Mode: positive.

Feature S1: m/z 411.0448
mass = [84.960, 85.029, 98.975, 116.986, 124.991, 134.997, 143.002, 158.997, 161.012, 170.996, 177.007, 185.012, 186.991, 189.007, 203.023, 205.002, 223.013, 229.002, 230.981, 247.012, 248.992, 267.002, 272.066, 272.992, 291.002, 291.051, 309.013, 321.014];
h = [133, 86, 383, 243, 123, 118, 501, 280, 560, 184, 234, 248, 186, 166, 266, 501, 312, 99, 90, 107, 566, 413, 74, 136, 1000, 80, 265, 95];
Formula only (level 4): C10H20O13P2, [M+H]+. It comes off at 0.3 min.
Peaks:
  m/z 85.029 C4H5O2+
  m/z 116.986 H7O3P2+
  m/z 143.002 C2H9O3P2+
  m/z 158.997 C2H9O4P2+
  m/z 161.012 C2H11O4P2+
  m/z 170.996 C3H9O4P2+
  m/z 177.007 C2H11O5P2+
  m/z 185.012 C4H11O4P2+
  m/z 186.991 C3H9O5P2+
  m/z 189.007 C3H11O5P2+
  m/z 203.023 C4H13O5P2+
  m/z 205.002 C3H11O6P2+
  m/z 223.013 C3H13O7P2+ (loss of C7H8O6)
  m/z 229.002 C5H11O6P2+ (loss of C5H10O7)
  m/z 247.012 C5H13O7P2+ (loss of C5H8O6)
  m/z 248.992 C4H11O8P2+ (loss of C6H10O5)
  m/z 267.002 C4H13O9P2+ (loss of C6H8O4)
  m/z 272.992 C6H11O8P2+ (loss of C4H10O5)
  m/z 291.002 C6H13O9P2+ (loss of C4H8O4)
  m/z 309.013 C6H15O10P2+ (loss of C4H6O3)
  m/z 321.014 C7H15O10P2+ (loss of C3H6O3)

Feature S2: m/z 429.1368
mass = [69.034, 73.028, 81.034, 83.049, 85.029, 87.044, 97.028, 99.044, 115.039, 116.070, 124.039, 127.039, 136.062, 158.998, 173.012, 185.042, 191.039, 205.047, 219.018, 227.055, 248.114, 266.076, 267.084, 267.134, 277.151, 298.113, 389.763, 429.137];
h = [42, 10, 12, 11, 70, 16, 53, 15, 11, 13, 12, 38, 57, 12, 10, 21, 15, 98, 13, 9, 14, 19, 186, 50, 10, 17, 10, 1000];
Ion C17H26NaO11+, likely [M+Na]+ of C17H26O11; structure open. Confidence 0.95. It comes off at 0.4 min.
Peaks:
  m/z 69.034 C4H5O+
  m/z 73.028 C3H5O2+
  m/z 81.034 C5H5O+
  m/z 83.049 C5H7O+
  m/z 85.029 C4H5O2+
  m/z 87.044 C4H7O2+
  m/z 97.028 C5H5O2+
  m/z 99.044 C5H7O2+
  m/z 115.039 C5H7O3+
  m/z 127.039 C6H7O3+
  m/z 185.042 C6H10NaO5+
  m/z 205.047 C9H10NaO4+
  m/z 227.055 C10H11O6+
  m/z 266.076 C11H15NaO6+•
  m/z 267.084 C11H16NaO6+ (loss of C6H10O5)
  m/z 429.137 C17H26NaO11+ (precursor)

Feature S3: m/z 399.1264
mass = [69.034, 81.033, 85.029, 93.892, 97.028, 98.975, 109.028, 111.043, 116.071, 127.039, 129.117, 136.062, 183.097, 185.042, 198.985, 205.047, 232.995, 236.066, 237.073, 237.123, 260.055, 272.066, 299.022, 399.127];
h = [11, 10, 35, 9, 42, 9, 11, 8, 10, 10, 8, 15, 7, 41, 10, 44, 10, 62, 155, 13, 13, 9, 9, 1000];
Ion C16H24NaO10+, likely [M+Na]+ of C16H24O10; structure open. Confidence 0.93. It comes off at 0.4 min.
Peaks:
  m/z 69.034 C4H5O+
  m/z 81.033 C5H5O+
  m/z 85.029 C4H5O2+
  m/z 97.028 C5H5O2+
  m/z 109.028 C6H5O2+
  m/z 111.043 C6H7O2+
  m/z 127.039 C6H7O3+
  m/z 185.042 C6H10NaO5+
  m/z 198.985 C5H4NaO7+
  m/z 205.047 C9H10NaO4+ (loss of C7H14O6)
  m/z 236.066 C10H13NaO5+•
  m/z 237.073 C10H14NaO5+ (loss of C6H10O5)
  m/z 399.127 C16H24NaO10+ (precursor)

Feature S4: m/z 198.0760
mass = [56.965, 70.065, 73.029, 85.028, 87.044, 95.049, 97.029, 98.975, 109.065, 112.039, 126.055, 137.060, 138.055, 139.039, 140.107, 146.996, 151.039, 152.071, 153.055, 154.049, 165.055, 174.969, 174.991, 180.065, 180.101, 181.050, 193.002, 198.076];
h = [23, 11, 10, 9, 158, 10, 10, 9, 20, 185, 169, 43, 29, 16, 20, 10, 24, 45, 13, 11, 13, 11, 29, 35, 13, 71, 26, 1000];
Ion formula C9H12NO4+; adduct and structure open. Confidence 1.00. It comes off at 0.4 min.
Peaks:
  m/z 70.065 C4H8N+ (loss of C5H4O4)
  m/z 73.029 C3H5O2+ (loss of C6H7NO2)
  m/z 85.028 C4H5O2+ (loss of C5H7NO2)
  m/z 87.044 C4H7O2+ (loss of C5H5NO2)
  m/z 95.049 C6H7O+ (loss of C3H5NO3)
  m/z 97.029 C5H5O2+ (loss of C4H7NO2)
  m/z 109.065 C7H9O+ (loss of C2H3NO3)
  m/z 112.039 C5H6NO2+ (loss of C4H6O2)
  m/z 126.055 C6H8NO2+ (loss of C3H4O2)
  m/z 137.060 C8H9O2+ (loss of CH3NO2)
  m/z 138.055 C7H8NO2+ (loss of C2H4O2)
  m/z 139.039 C7H7O3+ (loss of C2H5NO)
  m/z 151.039 C8H7O3+ (loss of CH5NO)
  m/z 152.071 C8H10NO2+ (loss of CH2O2)
  m/z 153.055 C8H9O3+ (loss of CH3NO)
  m/z 154.049 C7H8NO3+ (loss of C2H4O)
  m/z 180.065 C9H10NO3+ (loss of H2O)
  m/z 181.050 C9H9O4+ (loss of NH3)
  m/z 198.076 C9H12NO4+ (precursor)

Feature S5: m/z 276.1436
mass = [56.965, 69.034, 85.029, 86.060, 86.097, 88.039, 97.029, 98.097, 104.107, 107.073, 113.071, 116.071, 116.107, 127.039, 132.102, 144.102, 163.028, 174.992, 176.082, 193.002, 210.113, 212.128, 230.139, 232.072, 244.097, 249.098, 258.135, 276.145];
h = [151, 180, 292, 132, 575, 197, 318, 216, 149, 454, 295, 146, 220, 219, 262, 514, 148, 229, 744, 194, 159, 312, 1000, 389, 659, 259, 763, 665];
Ion formula C12H22NO6+; adduct and structure open. Class: Carboxylic acids and derivatives. Confidence 0.99. It comes off at 0.4 min.
Peaks:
  m/z 69.034 C4H5O+
  m/z 85.029 C4H5O2+ (loss of C8H17NO4)
  m/z 86.060 C4H8NO+ (loss of C8H14O5)
  m/z 86.097 C5H12N+ (loss of C7H10O6)
  m/z 88.039 C3H6NO2+ (loss of C9H16O4)
  m/z 97.029 C5H5O2+ (loss of C7H17NO4)
  m/z 98.097 C6H12N+ (loss of C6H10O6)
  m/z 104.107 C5H14NO+ (loss of C7H8O5)
  m/z 107.073 C7H9N+•
  m/z 116.071 C5H10NO2+ (loss of C7H12O4)
  m/z 116.107 C6H14NO+ (loss of C6H8O5)
  m/z 127.039 C6H7O3+ (loss of C6H15NO3)
  m/z 132.102 C6H14NO2+ (loss of C6H8O4)
  m/z 144.102 C7H14NO2+ (loss of C5H8O4)
  m/z 210.113 C11H16NO3+ (loss of CH6O3)
  m/z 212.128 C11H18NO3+ (loss of CH2O2 + H2O)
  m/z 230.139 C11H20NO4+ (loss of CH2O2)
  m/z 258.135 C12H20NO5+ (loss of H2O)
  m/z 276.145 C12H22NO6+ (precursor)

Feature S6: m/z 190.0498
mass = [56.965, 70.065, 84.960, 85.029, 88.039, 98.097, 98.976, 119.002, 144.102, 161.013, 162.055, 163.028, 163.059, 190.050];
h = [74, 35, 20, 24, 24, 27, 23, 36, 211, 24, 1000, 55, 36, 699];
Ion C10H8NO3+, likely [M+H]+ of C10H7NO3; structure open. Class: Quinolines and derivatives. Confidence 0.96. It comes off at 0.4 min.
Structure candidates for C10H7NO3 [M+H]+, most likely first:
  0.30 Kynurenic acid, O=C(O)c1cc(=O)c2ccccc2[nH]1
  0.04 8-hydroxy-2-quinolinecarboxylic acid, O=C(O)c1ccc2cccc(O)c2n1
  0.66 not listed
Peaks:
  m/z 162.055 C9H8NO2+ (loss of CO)
  m/z 190.050 C10H8NO3+ (precursor)

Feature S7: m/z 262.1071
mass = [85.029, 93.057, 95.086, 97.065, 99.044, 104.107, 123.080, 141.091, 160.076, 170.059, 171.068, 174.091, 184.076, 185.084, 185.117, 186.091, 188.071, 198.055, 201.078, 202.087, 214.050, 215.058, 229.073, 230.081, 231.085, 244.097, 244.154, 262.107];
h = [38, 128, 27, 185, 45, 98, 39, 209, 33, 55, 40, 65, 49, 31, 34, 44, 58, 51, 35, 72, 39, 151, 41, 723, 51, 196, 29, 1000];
Ion C14H16NO4+, likely [M+H]+ of C14H15NO4; structure open. Confidence 0.72. It comes off at 0.4 min.
Peaks:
  m/z 85.029 C4H5O2+ (loss of C10H11NO2)
  m/z 93.057 C6H7N+•
  m/z 97.065 C6H9O+ (loss of C8H7NO3)
  m/z 99.044 C5H7O2+ (loss of C9H9NO2)
  m/z 123.080 C8H11O+ (loss of C6H5NO3)
  m/z 141.091 C8H13O2+ (loss of C6H3NO2)
  m/z 160.076 C10H10NO+ (loss of C4H6O3)
  m/z 170.059 C11H8NO+ (loss of C3H8O3)
  m/z 174.091 C11H12NO+ (loss of C3H4O3)
  m/z 184.076 C12H10NO+ (loss of C2H6O3)
  m/z 186.091 C12H12NO+ (loss of C2H4O3)
  m/z 188.071 C11H10NO2+ (loss of C3H6O2)
  m/z 198.055 C12H8NO2+ (loss of C2H8O2)
  m/z 202.087 C12H12NO2+ (loss of C2H4O2)
  m/z 214.050 C12H8NO3+ (loss of C2H8O)
  m/z 215.058 C12H9NO3+•
  m/z 230.081 C13H12NO3+ (loss of CH4O)
  m/z 244.097 C14H14NO3+ (loss of H2O)
  m/z 262.107 C14H16NO4+ (precursor)

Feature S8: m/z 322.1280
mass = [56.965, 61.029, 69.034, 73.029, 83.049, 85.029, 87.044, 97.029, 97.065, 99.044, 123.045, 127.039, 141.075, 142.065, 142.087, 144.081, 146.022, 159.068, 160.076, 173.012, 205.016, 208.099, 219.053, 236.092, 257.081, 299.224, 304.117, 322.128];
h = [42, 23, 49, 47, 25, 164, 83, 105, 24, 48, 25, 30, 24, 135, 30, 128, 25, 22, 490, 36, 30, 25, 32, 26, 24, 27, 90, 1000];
Ion C16H20NO6+, likely [M+H]+ of C16H19NO6; structure open. Confidence 0.83. It comes off at 0.4 min.
Peaks:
  m/z 61.029 C2H5O2+
  m/z 69.034 C4H5O+
  m/z 73.029 C3H5O2+
  m/z 83.049 C5H7O+
  m/z 85.029 C4H5O2+
  m/z 87.044 C4H7O2+
  m/z 97.029 C5H5O2+
  m/z 97.065 C6H9O+
  m/z 99.044 C5H7O2+
  m/z 127.039 C6H7O3+ (loss of C10H13NO3)
  m/z 142.065 C10H8N+ (loss of C6H12O6)
  m/z 142.087 C7H12NO2+ (loss of C9H8O4)
  m/z 144.081 C10H10N+ (loss of C6H10O6)
  m/z 160.076 C10H10NO+ (loss of C6H10O5)
  m/z 236.092 C12H14NO4+ (loss of C4H6O2)
  m/z 257.081 C15H13O4+ (loss of CH7NO2)
  m/z 304.117 C16H18NO5+ (loss of H2O)
  m/z 322.128 C16H20NO6+ (precursor)

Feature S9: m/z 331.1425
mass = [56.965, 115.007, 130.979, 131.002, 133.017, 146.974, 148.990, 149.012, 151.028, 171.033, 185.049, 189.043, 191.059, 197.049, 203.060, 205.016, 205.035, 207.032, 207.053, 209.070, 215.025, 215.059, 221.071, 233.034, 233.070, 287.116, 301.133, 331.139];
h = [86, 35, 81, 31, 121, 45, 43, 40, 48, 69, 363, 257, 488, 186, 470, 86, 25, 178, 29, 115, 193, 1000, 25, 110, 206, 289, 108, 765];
Unassigned. It comes off at 0.6 min.

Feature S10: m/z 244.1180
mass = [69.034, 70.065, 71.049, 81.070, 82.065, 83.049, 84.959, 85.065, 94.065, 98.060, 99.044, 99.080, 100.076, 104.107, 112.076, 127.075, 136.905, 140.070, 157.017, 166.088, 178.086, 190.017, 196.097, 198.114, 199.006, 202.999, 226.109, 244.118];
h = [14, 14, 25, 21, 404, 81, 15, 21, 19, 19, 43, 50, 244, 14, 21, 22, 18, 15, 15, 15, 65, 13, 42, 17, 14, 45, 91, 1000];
Ion formula C11H18NO5+; adduct and structure open. Confidence 1.00. It comes off at 0.7 min.
Peaks:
  m/z 71.049 C4H7O+ (loss of C7H11NO4)
  m/z 81.070 C6H9+ (loss of C5H9NO5)
  m/z 82.065 C5H8N+ (loss of C6H10O5)
  m/z 83.049 C5H7O+ (loss of C6H11NO4)
  m/z 85.065 C5H9O+ (loss of C6H9NO4)
  m/z 94.065 C6H8N+ (loss of C5H10O5)
  m/z 98.060 C5H8NO+ (loss of C6H10O4)
  m/z 99.044 C5H7O2+ (loss of C6H11NO3)
  m/z 99.080 C6H11O+ (loss of C5H7NO4)
  m/z 100.076 C5H10NO+ (loss of C6H8O4)
  m/z 112.076 C6H10NO+ (loss of C5H8O4)
  m/z 127.075 C7H11O2+ (loss of C4H7NO3)
  m/z 178.086 C10H12NO2+ (loss of CH6O3)
  m/z 196.097 C10H14NO3+ (loss of CH4O2)
  m/z 226.109 C11H16NO4+ (loss of H2O)
  m/z 244.118 C11H18NO5+ (precursor)

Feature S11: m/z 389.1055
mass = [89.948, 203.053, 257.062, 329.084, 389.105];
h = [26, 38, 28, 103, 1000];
Ion formula C14H22NaO11+; adduct and structure open. Confidence 0.92. It comes off at 1.0 min.
Peaks:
  m/z 203.053 C6H12NaO6+ (loss of C8H10O5)
  m/z 257.062 C9H14NaO7+ (loss of C5H8O4)
  m/z 329.084 C12H18NaO9+ (loss of C2H4O2)
  m/z 389.105 C14H22NaO11+ (precursor)

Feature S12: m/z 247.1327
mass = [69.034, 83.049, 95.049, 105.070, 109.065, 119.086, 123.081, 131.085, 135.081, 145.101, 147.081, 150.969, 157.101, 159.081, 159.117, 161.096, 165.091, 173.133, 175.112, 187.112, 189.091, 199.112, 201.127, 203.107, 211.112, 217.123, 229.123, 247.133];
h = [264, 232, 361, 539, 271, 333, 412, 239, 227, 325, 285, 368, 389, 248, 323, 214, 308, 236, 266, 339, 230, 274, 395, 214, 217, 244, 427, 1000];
Ion formula C15H19O3+; adduct and structure open. Class: Prenol lipids. Confidence 1.00. It comes off at 1.5 min.
Peaks:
  m/z 69.034 C4H5O+ (loss of C11H14O2)
  m/z 83.049 C5H7O+ (loss of C10H12O2)
  m/z 95.049 C6H7O+ (loss of C9H12O2)
  m/z 105.070 C8H9+ (loss of C7H10O3)
  m/z 109.065 C7H9O+ (loss of C8H10O2)
  m/z 119.086 C9H11+ (loss of C6H8O3)
  m/z 123.081 C8H11O+ (loss of C7H8O2)
  m/z 131.085 C10H11+ (loss of C5H8O3)
  m/z 135.081 C9H11O+ (loss of C6H8O2)
  m/z 145.101 C11H13+ (loss of C4H6O3)
  m/z 147.081 C10H11O+ (loss of C5H8O2)
  m/z 157.101 C12H13+ (loss of C3H6O3)
  m/z 159.081 C11H11O+ (loss of C4H8O2)
  m/z 159.117 C12H15+ (loss of C3H4O3)
  m/z 161.096 C11H13O+ (loss of C4H6O2)
  m/z 165.091 C10H13O2+ (loss of C5H6O)
  m/z 173.133 C13H17+ (loss of C2H2O3)
  m/z 175.112 C12H15O+ (loss of C3H4O2)
  m/z 187.112 C13H15O+ (loss of C2H4O2)
  m/z 189.091 C12H13O2+ (loss of C3H6O)
  m/z 199.112 C14H15O+ (loss of CH4O2)
  m/z 201.127 C14H17O+ (loss of CH2O2)
  m/z 203.107 C13H15O2+ (loss of C2H4O)
  m/z 211.112 C15H15O+ (loss of 2 H2O)
  m/z 217.123 C14H17O2+ (loss of CH2O)
  m/z 229.123 C15H17O2+ (loss of H2O)
  m/z 247.133 C15H19O3+ (precursor)

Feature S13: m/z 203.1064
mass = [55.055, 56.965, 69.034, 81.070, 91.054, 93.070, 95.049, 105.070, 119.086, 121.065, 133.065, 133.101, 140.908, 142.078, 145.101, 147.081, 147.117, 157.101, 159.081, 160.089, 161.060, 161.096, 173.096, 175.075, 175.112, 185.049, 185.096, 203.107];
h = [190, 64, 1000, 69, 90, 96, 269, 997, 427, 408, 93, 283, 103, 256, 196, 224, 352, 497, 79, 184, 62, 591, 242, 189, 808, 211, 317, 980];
Ion formula C13H15O2+; adduct and structure open. Confidence 1.00. It comes off at 1.6 min.
Peaks:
  m/z 55.055 C4H7+ (loss of C9H8O2)
  m/z 69.034 C4H5O+ (loss of C9H10O)
  m/z 81.070 C6H9+ (loss of C7H6O2)
  m/z 91.054 C7H7+ (loss of C6H8O2)
  m/z 93.070 C7H9+ (loss of C6H6O2)
  m/z 95.049 C6H7O+ (loss of C7H8O)
  m/z 105.070 C8H9+ (loss of C5H6O2)
  m/z 119.086 C9H11+ (loss of C4H4O2)
  m/z 121.065 C8H9O+ (loss of C5H6O)
  m/z 133.065 C9H9O+ (loss of C4H6O)
  m/z 133.101 C10H13+ (loss of C3H2O2)
  m/z 142.078 C11H10+•
  m/z 145.101 C11H13+ (loss of C2H2O2)
  m/z 147.081 C10H11O+ (loss of C3H4O)
  m/z 147.117 C11H15+ (loss of C2O2)
  m/z 157.101 C12H13+ (loss of CH2O2)
  m/z 159.081 C11H11O+ (loss of C2H4O)
  m/z 160.089 C11H12O+•
  m/z 161.060 C10H9O2+ (loss of C3H6)
  m/z 161.096 C11H13O+ (loss of C2H2O)
  m/z 173.096 C12H13O+ (loss of CH2O)
  m/z 175.075 C11H11O2+ (loss of C2H4)
  m/z 175.112 C12H15O+ (loss of CO)
  m/z 185.096 C13H13O+ (loss of H2O)
  m/z 203.107 C13H15O2+ (precursor)

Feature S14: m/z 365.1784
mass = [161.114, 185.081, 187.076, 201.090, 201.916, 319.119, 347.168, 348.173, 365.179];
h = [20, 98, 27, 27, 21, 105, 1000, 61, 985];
No annotation. It comes off at 2.0 min.

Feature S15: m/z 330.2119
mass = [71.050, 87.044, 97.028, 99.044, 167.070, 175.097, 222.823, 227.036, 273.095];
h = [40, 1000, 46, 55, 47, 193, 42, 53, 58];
Not annotated. It comes off at 2.1 min.

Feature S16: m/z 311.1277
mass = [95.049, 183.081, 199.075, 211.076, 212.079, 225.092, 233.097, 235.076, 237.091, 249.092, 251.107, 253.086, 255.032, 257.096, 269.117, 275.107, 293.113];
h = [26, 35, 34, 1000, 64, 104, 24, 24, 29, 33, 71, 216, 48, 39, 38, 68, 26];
Ion formula C19H19O4+; adduct and structure open. Confidence 1.00. It comes off at 2.3 min.
Peaks:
  m/z 211.076 C14H11O2+ (loss of C5H8O2)
  m/z 225.092 C15H13O2+ (loss of C4H6O2)
  m/z 251.107 C17H15O2+ (loss of C2H4O2)
  m/z 253.086 C16H13O3+ (loss of C3H6O)
  m/z 275.107 C19H15O2+ (loss of 2 H2O)

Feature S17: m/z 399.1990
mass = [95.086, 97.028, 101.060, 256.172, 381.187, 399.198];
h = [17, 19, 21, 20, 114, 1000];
Ion formula C18H32NaO8+; adduct and structure open. Confidence 0.91. It comes off at 2.4 min.
Peaks:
  m/z 95.086 C7H11+
  m/z 97.028 C5H5O2+
  m/z 101.060 C5H9O2+
  m/z 381.187 C18H30NaO7+ (loss of H2O)
  m/z 399.198 C18H32NaO8+ (precursor)

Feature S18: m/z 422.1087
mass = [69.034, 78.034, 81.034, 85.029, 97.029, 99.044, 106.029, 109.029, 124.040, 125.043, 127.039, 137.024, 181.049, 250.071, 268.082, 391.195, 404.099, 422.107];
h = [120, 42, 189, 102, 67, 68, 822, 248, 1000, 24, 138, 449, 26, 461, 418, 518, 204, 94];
Ion C19H20NO10+, likely [M+H]+ of C19H19NO10; structure open. Confidence 0.98. It comes off at 2.5 min.
Peaks:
  m/z 69.034 C4H5O+
  m/z 78.034 C5H4N+
  m/z 81.034 C5H5O+
  m/z 85.029 C4H5O2+
  m/z 97.029 C5H5O2+
  m/z 99.044 C5H7O2+
  m/z 106.029 C6H4NO+
  m/z 109.029 C6H5O2+
  m/z 124.040 C6H6NO2+
  m/z 127.039 C6H7O3+
  m/z 137.024 C7H5O3+
  m/z 250.071 C12H12NO5+ (loss of C7H8O5)
  m/z 268.082 C12H14NO6+ (loss of C7H6O4)
  m/z 404.099 C19H18NO9+ (loss of H2O)
  m/z 422.107 C19H20NO10+ (precursor)

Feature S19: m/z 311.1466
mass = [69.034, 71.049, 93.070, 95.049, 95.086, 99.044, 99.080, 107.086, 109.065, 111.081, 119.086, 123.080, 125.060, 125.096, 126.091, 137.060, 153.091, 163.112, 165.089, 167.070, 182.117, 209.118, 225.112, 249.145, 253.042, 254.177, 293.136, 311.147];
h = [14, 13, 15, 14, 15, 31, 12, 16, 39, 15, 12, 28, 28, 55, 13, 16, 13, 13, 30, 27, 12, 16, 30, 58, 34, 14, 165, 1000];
Ion C14H24NaO6+, likely [M+Na]+ of C14H24O6; structure open. Confidence 0.91. It comes off at 2.7 min.
Structure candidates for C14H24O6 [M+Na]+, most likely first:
  0.26 3,10-dihydroxy-4,9-dimethyldodec-6-enedioic acid, CC(CC=CCC(C)C(O)CC(=O)O)C(O)CC(=O)O
  0.74 not listed
Peaks:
  m/z 69.034 C4H5O+
  m/z 71.049 C4H7O+
  m/z 93.070 C7H9+
  m/z 95.049 C6H7O+
  m/z 95.086 C7H11+
  m/z 99.044 C5H7O2+
  m/z 99.080 C6H11O+
  m/z 107.086 C8H11+
  m/z 109.065 C7H9O+
  m/z 111.081 C7H11O+
  m/z 119.086 C9H11+ (loss of C5H13NaO6)
  m/z 123.080 C8H11O+ (loss of C6H13NaO5)
  m/z 125.060 C7H9O2+ (loss of C7H15NaO4)
  m/z 125.096 C8H13O+ (loss of C6H11NaO5)
  m/z 137.060 C8H9O2+ (loss of C6H15NaO4)
  m/z 153.091 C9H13O2+ (loss of C5H11NaO4)
  m/z 163.112 C11H15O+ (loss of C3H9NaO5)
  m/z 165.089 C8H14NaO2+ (loss of C6H10O4)
  m/z 167.070 C9H11O3+ (loss of C5H13NaO3)
  m/z 209.118 C12H17O3+ (loss of C2H7NaO3)
  m/z 225.112 C12H17O4+ (loss of C2H7NaO2)
  m/z 249.145 C13H22NaO3+ (loss of CH2O3)
  m/z 293.136 C14H22NaO5+ (loss of H2O)
  m/z 311.147 C14H24NaO6+ (precursor)

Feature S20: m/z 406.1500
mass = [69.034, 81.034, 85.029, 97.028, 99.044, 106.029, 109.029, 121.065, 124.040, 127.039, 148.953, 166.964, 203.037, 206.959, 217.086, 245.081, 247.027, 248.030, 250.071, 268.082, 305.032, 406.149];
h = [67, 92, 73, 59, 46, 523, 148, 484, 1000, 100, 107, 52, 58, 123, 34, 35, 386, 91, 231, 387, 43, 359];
Ion C20H24NO8+, likely [M+H]+ of C20H23NO8; structure open. Class: Organooxygen compounds. Confidence 0.95. It comes off at 2.7 min.
Structure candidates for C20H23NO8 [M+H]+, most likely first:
  0.16 O=C(OCC1OC(Oc2ccc(CCO)cc2)C(O)C(O)C1O)c1cccnc1 (in silico)
  0.04 O=C(OCC1OC(OCCc2ccc(O)cc2)C(O)C(O)C1O)c1cccnc1 (in silico)
  0.80 not listed
Peaks:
  m/z 69.034 C4H5O+
  m/z 81.034 C5H5O+
  m/z 85.029 C4H5O2+
  m/z 97.028 C5H5O2+
  m/z 99.044 C5H7O2+
  m/z 106.029 C6H4NO+
  m/z 109.029 C6H5O2+
  m/z 121.065 C8H9O+
  m/z 124.040 C6H6NO2+
  m/z 127.039 C6H7O3+
  m/z 250.071 C12H12NO5+ (loss of C8H12O3)
  m/z 268.082 C12H14NO6+ (loss of C8H10O2)
  m/z 406.149 C20H24NO8+ (precursor)

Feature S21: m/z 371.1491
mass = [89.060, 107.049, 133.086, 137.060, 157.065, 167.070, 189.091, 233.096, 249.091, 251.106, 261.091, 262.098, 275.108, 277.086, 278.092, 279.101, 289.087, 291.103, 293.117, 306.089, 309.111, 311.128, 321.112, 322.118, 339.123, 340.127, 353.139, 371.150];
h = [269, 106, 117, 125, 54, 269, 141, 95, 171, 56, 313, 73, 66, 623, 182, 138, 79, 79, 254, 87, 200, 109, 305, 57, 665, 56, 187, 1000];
Best ion formula, uncertain: C21H23O6+. Confidence 0.78. It comes off at 2.7 min.
Peaks:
  m/z 107.049 C7H7O+
  m/z 137.060 C8H9O2+
  m/z 157.065 C11H9O+
  m/z 167.070 C9H11O3+
  m/z 189.091 C12H13O2+ (loss of C9H10O4)
  m/z 233.096 C17H13O+ (loss of C4H10O5)
  m/z 249.091 C17H13O2+ (loss of C4H10O4)
  m/z 251.106 C17H15O2+ (loss of C4H8O4)
  m/z 261.091 C18H13O2+ (loss of C3H10O4)
  m/z 262.098 C18H14O2+•
  m/z 275.108 C19H15O2+ (loss of C2H8O4)
  m/z 277.086 C18H13O3+ (loss of C3H10O3)
  m/z 279.101 C18H15O3+ (loss of C3H8O3)
  m/z 289.087 C19H13O3+ (loss of C2H10O3)
  m/z 291.103 C19H15O3+ (loss of C2H8O3)
  m/z 293.117 C19H17O3+ (loss of C2H6O3)
  m/z 306.089 C19H14O4+•
  m/z 309.111 C19H17O4+ (loss of C2H6O2)
  m/z 311.128 C19H19O4+ (loss of C2H4O2)
  m/z 321.112 C20H17O4+ (loss of CH6O2)
  m/z 339.123 C20H19O5+ (loss of CH4O)
  m/z 353.139 C21H21O5+ (loss of H2O)
  m/z 371.150 C21H23O6+ (precursor)

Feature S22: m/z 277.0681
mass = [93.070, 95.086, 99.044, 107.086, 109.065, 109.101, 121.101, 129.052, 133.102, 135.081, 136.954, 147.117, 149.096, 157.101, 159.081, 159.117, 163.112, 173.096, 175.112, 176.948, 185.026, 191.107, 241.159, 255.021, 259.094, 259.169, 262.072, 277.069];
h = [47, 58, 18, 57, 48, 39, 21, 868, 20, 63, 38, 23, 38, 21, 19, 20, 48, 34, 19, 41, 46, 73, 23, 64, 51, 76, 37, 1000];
Ion C12H14NaO6+, likely [M+Na]+ of C12H14O6; structure open. Class: Benzene and substituted derivatives. Confidence 0.96. It comes off at 2.7 min.
Peaks:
  m/z 93.070 C7H9+ (loss of C5H5NaO6)
  m/z 95.086 C7H11+ (loss of C5H3NaO6)
  m/z 107.086 C8H11+ (loss of C4H3NaO6)
  m/z 109.065 C7H9O+ (loss of C5H5NaO5)
  m/z 109.101 C8H13+ (loss of C4HNaO6)
  m/z 129.052 C4H10NaO3+ (loss of C8H4O3)
  m/z 135.081 C9H11O+ (loss of C3H3NaO5)
  m/z 149.096 C10H13O+ (loss of C2HNaO5)
  m/z 277.069 C12H14NaO6+ (precursor)

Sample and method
Acquired on: Q Exactive
Run type: blank
Method: C18 RP-UHPLC Q Exactive positive
Project: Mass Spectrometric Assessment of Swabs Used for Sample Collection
